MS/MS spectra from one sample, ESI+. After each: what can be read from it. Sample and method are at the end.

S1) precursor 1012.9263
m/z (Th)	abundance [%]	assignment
91.0546	12	C7H7+
93.0702	28	C7H9+
95.0858	85	C7H11+
97.1014	37	C7H13+
107.0858	24	C8H11+
109.1014	63	C8H13+
111.1172	17	C8H15+
119.0856	8	C9H11+
121.1012	49	C9H13+
123.1170	30	C9H15+
131.0871	8
133.1014	12	C10H13+
135.1169	37	C10H15+
137.1328	12	C10H17+
147.1163	8	C11H15+
149.1328	17	C11H17+
163.1483	19	C12H19+
175.1491	12	C13H19+
247.2431	9	C18H31+
263.2360	16	C18H31O+
265.2532	21	C18H33O+
289.2513	21
349.3476	10	C24H45O+
377.3811	18
601.5189	76	C39H69O4+
603.5338	18	C39H71O4+
627.5395	15
629.5497	61	C41H73O4+
631.5933	9
685.6238	13
687.6253	12
689.6445	49	C45H85O4+
711.6270	36	C47H83O4+
713.6445	100	C47H85O4+
715.6592	94	C47H87O4+
739.6564	16
Assignment: Lipid: TG 62:4 (C65H118O6, [M+NH4]+). Retention time: 73.1 min.

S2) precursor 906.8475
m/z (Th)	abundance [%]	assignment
93.0700	1
95.0857	14	C7H11+
97.1014	9	C7H13+
109.1014	10	C8H13+
111.1169	6	C8H15+
121.1014	4
123.1168	5	C9H15+
125.1326	1
135.1169	4	C10H15+
137.1327	2
149.1326	2
151.1480	2
239.2369	1
247.2421	3
249.2566	1
265.2525	9	C18H33O+
267.2686	8	C18H35O+
339.2892	1
341.3058	3
577.5192	8	C37H69O4+
579.5355	2
605.5504	100	C39H73O4+
607.5657	46	C39H75O4+
633.5817	9	C41H77O4+
Assignment: Lipid: TG 54:1 (C57H108O6, [M+NH4]+). Retention time: 72.5 min.

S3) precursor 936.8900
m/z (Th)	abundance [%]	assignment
549.5917	10
550.5255	25
551.5631	24
553.5927	4	C37H77O2+
577.6409	17
578.5670	45
579.5688	51	C38H75O3+
580.6320	4
593.6707	4
603.7047	5
605.5734	10
606.6036	46
607.5681	55	C39H75O4+
608.5850	10
609.5961	4
620.4877	4
621.6649	11
633.7661	21
634.7369	56
635.7014	95
636.6515	67
637.6633	100
649.7530	6
654.5986	4
661.7623	23	C47H97+
662.6368	70
663.6281	98	C43H83O4+
664.6748	23
665.7266	28
690.7278	9
691.6257	11
876.8470	6
900.7963	5
901.8838	4
918.8416	31
919.8826	52
Assignment: Precursor ion composition C59H118NO6+; no structure assigned. Retention time: 73.2 min.

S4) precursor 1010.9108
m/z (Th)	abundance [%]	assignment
91.0544	26	C7H7+
93.0701	31	C7H9+
95.0858	100	C7H11+
97.1014	37	C7H13+
105.0700	18	C8H9+
107.0858	27	C8H11+
109.1013	62	C8H13+
111.1170	19	C8H15+
119.0857	20	C9H11+
121.1013	51	C9H13+
123.1168	39	C9H15+
131.0854	17	C10H11+
133.1010	27	C10H13+
135.1171	36	C10H15+
137.1325	21	C10H17+
147.1166	18	C11H15+
149.1334	17	C11H17+
151.1479	15	C11H19+
163.1481	23	C12H19+
203.1791	15	C15H23+
265.2526	19	C18H33O+
289.2531	20	C20H33O+
315.2695	16	C22H35O+
349.3471	21	C24H45O+
599.5021	18	C39H67O4+
601.5126	20
627.5349	70	C41H71O4+
629.5499	23	C41H73O4+
655.5687	16	C43H75O4+
661.6110	31	C43H81O4+
685.6172	15	C45H81O4+
687.6286	60	C45H83O4+
709.6113	32	C47H81O4+
711.6283	79	C47H83O4+
713.6423	68	C47H85O4+
737.6462	28	C49H85O4+
Assignment: triacylglycerol; TG 62:5; C65H116O6; [M+NH4]+. Retention time: 72.6 min.

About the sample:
Organism or sample type: Mus musculus
MS platform: LTQ Orbitrap Velos
Preparation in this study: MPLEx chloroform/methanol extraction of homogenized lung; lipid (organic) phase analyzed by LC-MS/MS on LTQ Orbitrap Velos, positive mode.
Material: lung
Time: 2 days
Method: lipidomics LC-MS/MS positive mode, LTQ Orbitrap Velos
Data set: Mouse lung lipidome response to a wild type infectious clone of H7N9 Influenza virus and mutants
